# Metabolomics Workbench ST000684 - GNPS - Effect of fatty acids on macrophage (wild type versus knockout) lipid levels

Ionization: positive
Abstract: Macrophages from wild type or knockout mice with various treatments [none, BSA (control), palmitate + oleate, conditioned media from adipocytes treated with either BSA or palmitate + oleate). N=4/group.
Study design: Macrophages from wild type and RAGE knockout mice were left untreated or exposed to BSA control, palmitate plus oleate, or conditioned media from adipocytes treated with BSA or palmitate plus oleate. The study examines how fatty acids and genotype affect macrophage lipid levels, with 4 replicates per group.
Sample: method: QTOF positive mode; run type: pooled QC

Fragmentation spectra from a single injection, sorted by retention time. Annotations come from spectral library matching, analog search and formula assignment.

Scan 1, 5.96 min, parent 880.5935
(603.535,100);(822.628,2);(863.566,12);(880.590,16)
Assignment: Ion C45H87NO13P+, likely [M+NH4]+ of C45H83O13P; structure open. Class: Glycerophospholipids.
Annotated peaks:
- 880.590 C45H87NO13P+ (precursor)
- 863.566 C45H84O13P+ (NH3 lost)
- 603.535 C39H71O4+

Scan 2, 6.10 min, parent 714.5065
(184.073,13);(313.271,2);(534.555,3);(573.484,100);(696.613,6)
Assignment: The ion is C39H73NO8P+. Class: Glycerophospholipids.
Annotated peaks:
- 573.484 C37H65O4+ (C2H8NO4P lost)
- 184.073 C5H15NO4P+

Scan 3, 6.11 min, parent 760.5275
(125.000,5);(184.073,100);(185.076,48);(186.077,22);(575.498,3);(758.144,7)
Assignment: ether phosphatidylcholine; PC O-36:8; C44H74NO7P; [M+H]+.
Annotated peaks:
- 184.073 C5H15NO4P+
- 125.000 C2H6O4P+

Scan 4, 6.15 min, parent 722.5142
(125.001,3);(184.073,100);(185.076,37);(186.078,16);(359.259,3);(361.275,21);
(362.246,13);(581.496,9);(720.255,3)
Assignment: The ion is C41H73NO7P+. Class: Glycerophospholipids.
Annotated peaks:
- 581.496 C39H65O3+ (C2H8NO4P lost)
- 361.275 C23H37O3+
- 184.073 C5H15NO4P+

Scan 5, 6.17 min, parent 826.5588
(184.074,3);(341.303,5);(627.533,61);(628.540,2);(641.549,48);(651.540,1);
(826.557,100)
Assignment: [M+H]+ of PS 39:4, C45H80NO10P (rule-based lipid annotation).
Annotated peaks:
- 826.557 C45H81NO10P+ (precursor)
- 641.549 C42H73O4+ (C3H8NO6P lost)
- 627.533 C41H71O4+ (C4H10NO6P lost)
- 341.303 C21H41O3+

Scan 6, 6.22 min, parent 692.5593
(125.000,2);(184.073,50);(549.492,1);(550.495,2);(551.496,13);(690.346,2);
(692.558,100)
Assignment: Lipid: PC O-30:0 (C38H78NO7P, [M+H]+).
Annotated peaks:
- 692.558 C38H79NO7P+ (precursor)
- 184.073 C5H15NO4P+
- 125.000 C2H6O4P+

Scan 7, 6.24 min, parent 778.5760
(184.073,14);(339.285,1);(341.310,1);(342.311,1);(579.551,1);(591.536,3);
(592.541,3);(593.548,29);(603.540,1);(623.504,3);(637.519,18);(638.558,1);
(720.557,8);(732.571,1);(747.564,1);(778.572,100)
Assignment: Level 4: C45H81NO7P+.
Annotated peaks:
- 778.572 C45H81NO7P+ (precursor)
- 593.548 C38H73O4+ (C7H8NO3P lost)
- 591.536 C38H71O4+ (C7H10NO3P lost)
- 184.073 C5H15NO4P+

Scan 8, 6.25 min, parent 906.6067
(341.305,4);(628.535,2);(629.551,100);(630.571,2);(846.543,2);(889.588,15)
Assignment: phosphatidylinositol; PI 38:3; C47H85O13P; [M+NH4]+.
Annotated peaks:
- 629.551 C41H73O4+

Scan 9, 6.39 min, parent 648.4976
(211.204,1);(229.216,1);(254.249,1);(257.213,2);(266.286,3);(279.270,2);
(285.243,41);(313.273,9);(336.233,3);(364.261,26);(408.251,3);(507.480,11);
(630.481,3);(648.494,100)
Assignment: Ion C35H71NO7P+, likely [M+H]+ of C35H70NO7P; structure open. Class: Glycerophospholipids.
Annotated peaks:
- 648.494 C35H71NO7P+ (precursor)
- 507.480 C33H63O3+ (C2H8NO4P lost)
- 408.251 C19H39NO6P+
- 364.261 C18H39NO4P+
- 336.233 C23H30NO+
- 313.273 C19H37O3+
- 285.243 C17H33O3+
- 279.270 C19H35O+

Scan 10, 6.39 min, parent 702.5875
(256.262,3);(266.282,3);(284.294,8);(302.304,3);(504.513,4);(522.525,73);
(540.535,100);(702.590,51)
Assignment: Tentative: HexCer 34:0;O2 (C40H79NO8, [M+H]+).
Annotated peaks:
- 702.590 C40H80NO8+ (precursor)
- 540.535 C34H70NO3+ (C6H10O5 lost)
- 522.525 C34H68NO2+ (C6H12O6 lost)
- 504.513 C34H66NO+ (C6H14O7 lost)
- 284.294 C18H38NO+
- 256.262 C16H34NO+

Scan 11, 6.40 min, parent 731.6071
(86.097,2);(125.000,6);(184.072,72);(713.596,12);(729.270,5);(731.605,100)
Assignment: Lipid: SM 36:1;O2 (C41H83N2O6P, [M+H]+).
Annotated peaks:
- 731.605 C41H84N2O6P+ (precursor)
- 713.596 C41H82N2O5P+ (H2O lost)
- 184.072 C5H15NO4P+
- 125.000 C2H6O4P+

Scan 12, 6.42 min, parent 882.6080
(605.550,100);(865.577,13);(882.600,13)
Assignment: Ion C45H89NO13P+, likely [M+NH4]+ of C45H85O13P; structure open. Class: Glycerophospholipids.
Annotated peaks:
- 882.600 C45H89NO13P+ (precursor)
- 865.577 C45H86O13P+ (NH3 lost)
- 605.550 C39H73O4+

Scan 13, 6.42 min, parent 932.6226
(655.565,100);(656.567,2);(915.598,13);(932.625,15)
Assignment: Ion C49H91NO13P+, likely [M+NH4]+ of C49H87O13P; structure open. Class: Glycerophospholipids.
Annotated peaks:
- 932.625 C49H91NO13P+ (precursor)
- 915.598 C49H88O13P+ (NH3 lost)
- 655.565 C43H75O4+

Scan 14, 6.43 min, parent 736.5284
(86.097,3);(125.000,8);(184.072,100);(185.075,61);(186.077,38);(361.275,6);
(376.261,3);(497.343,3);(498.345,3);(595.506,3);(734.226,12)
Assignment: Lipid: PC O-34:6 (C42H74NO7P, [M+H]+).
Annotated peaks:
- 361.275 C23H37O3+
- 186.077 C8H12NO4+
- 184.072 C5H15NO4P+
- 125.000 C2H6O4P+

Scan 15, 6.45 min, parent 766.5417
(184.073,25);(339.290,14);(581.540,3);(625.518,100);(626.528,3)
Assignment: The ion is C43H77NO8P+. Class: Glycerophospholipids.
Annotated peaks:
- 625.518 C41H69O4+ (C2H8NO4P lost)
- 339.290 C21H39O3+
- 184.073 C5H15NO4P+

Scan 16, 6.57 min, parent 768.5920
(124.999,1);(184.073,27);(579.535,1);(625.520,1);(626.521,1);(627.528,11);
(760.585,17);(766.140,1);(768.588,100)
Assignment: [M+H]+ of PC O-36:4, C44H82NO7P (rule-based lipid annotation). Only the total of carbons and double bonds is known.
Annotated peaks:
- 768.588 C44H83NO7P+ (precursor)
- 184.073 C5H15NO4P+

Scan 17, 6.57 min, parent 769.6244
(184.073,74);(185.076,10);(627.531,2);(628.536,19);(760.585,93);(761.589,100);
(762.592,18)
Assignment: Formula only (level 4): ion C44H86N2O6P+; adduct uncertain.
Annotated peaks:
- 184.073 C5H15NO4P+

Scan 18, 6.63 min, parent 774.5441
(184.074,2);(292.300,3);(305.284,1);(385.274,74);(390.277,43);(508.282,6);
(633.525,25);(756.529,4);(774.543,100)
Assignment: Ion C45H77NO7P+, likely [M+H]+ of C45H76NO7P; structure open.
Annotated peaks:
- 774.543 C45H77NO7P+ (precursor)
- 756.529 C45H75NO6P+ (H2O lost)
- 633.525 C43H69O3+ (C2H8NO4P lost)
- 508.282 C27H43NO6P+
- 385.274 C25H37O3+
